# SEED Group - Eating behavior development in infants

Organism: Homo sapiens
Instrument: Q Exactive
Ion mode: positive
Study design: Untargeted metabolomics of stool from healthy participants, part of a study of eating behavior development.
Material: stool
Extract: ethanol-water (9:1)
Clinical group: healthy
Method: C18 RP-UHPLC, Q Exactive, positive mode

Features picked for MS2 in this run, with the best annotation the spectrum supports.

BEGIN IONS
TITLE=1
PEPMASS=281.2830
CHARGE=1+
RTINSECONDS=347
55.055 14 C4H7+
57.034 2
57.070 25 C4H9+
67.055 16 C5H7+
69.070 39 C5H9+
71.086 22 C5H11+
79.054 4 C6H7+
81.070 100 C6H9+
83.086 37 C6H11+
85.101 9 C6H13+
86.097 4
93.070 5 C7H9+
95.085 70 C7H11+
97.101 41 C7H13+
107.085 4 C8H11+
109.101 45 C8H13+
110.071 4
111.117 25 C8H15+
119.086 4
121.101 4
123.117 38 C9H15+
124.076 4
125.096 2
125.132 5 C9H17+
133.065 14
133.101 2
137.132 14 C10H17+
142.043 6
147.116 4
151.148 6 C11H19+
161.132 2
203.110 2
234.951 20
257.967 16
263.274 6
END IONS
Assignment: Ion formula C19H37O+; adduct and structure open.

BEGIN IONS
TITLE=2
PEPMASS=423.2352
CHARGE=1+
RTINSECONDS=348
57.070 19 C4H9+
59.050 100 C3H7O+
67.054 11 C5H7+
69.070 7 C5H9+
72.081 6
79.054 11 C6H7+
81.070 20 C6H9+
89.060 6 C4H9O2+
91.054 9 C7H7+
93.070 16 C7H9+
95.086 21 C7H11+
105.070 12 C8H9+
107.086 14 C8H11+
109.101 15 C8H13+
115.112 11 C7H15O+
117.091 9 C6H13O2+
119.085 12 C9H11+
121.101 16 C9H13+
133.101 10
135.117 7 C10H15+
147.117 8 C11H15+
149.132 14 C11H17+
161.133 10 C12H17+
171.138 7 C10H19O2+
173.154 10 C10H21O2+
179.143 8 C12H19O+
195.138 7 C12H19O2+
203.180 8 C15H23+
221.190 8 C15H25O+
303.156 10 C16H24NaO4+
303.193 42 C17H28NaO3+
363.176 25 C18H28NaO6+
363.215 87 C19H32NaO5+
364.218 9
401.167 15
423.236 83 C21H36NaO7+ precursor
END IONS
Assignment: Ion C21H36NaO7+, likely [M+Na]+ of C21H36O7; structure open.

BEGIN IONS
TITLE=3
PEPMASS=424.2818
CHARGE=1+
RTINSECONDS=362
57.070 4
58.065 2
67.054 4 C5H7+
69.070 4 C5H9+
70.065 3 C4H8N+
71.086 4 C5H11+
81.070 4 C6H9+
83.086 3 C6H11+
84.081 11 C5H10N+
85.101 3 C6H13+
89.060 14 C4H9O2+
93.070 3
95.086 5 C7H11+
97.101 3 C7H13+
109.101 3
121.101 3
133.086 7
142.026 2 C2H9NO4P+
155.010 7 C3H8O5P+
171.138 3
199.169 2
223.164 2
252.268 100 C17H34N+
253.272 9
270.279 47 C17H36NO+
271.282 4
303.192 3
350.246 5 C17H37NO4P+
363.213 5
364.217 3
365.230 2
406.271 20 C20H41NO5P+
407.274 2
424.283 20 C20H43NO6P+ precursor
END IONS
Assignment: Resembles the [M+H]+ spectrum of LPE O-16:1 (m/z 438.2979); the precursor differs by -CH2. Formula C20H42NO6P, [M+H]+. Reads as one CH2 fewer (demethylated form or lower homolog). Treat the relationship as a lead only.

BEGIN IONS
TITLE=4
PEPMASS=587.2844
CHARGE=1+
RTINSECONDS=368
89.060 3
122.060 4 C7H8NO+
180.102 44 C10H14NO2+
271.144 6 C16H19N2O2+
297.122 3
299.138 100 C17H19N2O3+
300.141 8
301.154 25 C17H21N2O3+
302.157 2
464.218 4
END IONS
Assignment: Ion C33H39N4O6+, likely [M+H]+ of C33H38N4O6; structure open. Likely class: Tetrapyrroles and derivatives.
Possible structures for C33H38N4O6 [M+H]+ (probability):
  C=CC1=C(C)C(=Cc2[nH]c(Cc3[nH]c(CC4NC(=O)C(C)=C4C=C)c(C)c3CCC(=O)O)c(CCC(=O)O)c2C)NC1=O, p=44%
  something else, p=56%

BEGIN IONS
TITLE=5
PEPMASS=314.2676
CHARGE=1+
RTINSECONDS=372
55.055 6 C4H7+
57.034 12 C3H5O+
57.070 6 C4H9+
67.054 4
69.070 16 C5H9+
71.086 4
72.045 5 C3H6NO+
74.060 8 C3H8NO+
75.044 4
81.070 4
83.086 14 C6H11+
84.081 4
85.101 4 C6H13+
86.060 8 C4H8NO+
87.044 10 C4H7O2+
95.049 4 C6H7O+
95.085 4 C7H11+
96.081 8 C6H10N+
97.101 19 C7H13+
98.084 4
111.117 11 C8H15+
112.076 10 C6H10NO+
113.060 20 C6H9O2+
114.091 12 C6H12NO+
124.075 5 C7H10NO+
130.056 6
130.086 25 C6H12NO2+
131.070 31 C6H11O3+
176.049 17
184.206 100 C12H26N+
185.209 6
210.221 8 C14H28N+
212.237 6 C14H30N+
240.232 44 C15H30NO+
296.258 7 C18H34NO2+
314.268 81 C18H36NO3+ precursor
END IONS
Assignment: Ion C18H36NO3+, likely [M+H]+ of C18H35NO3; structure open.
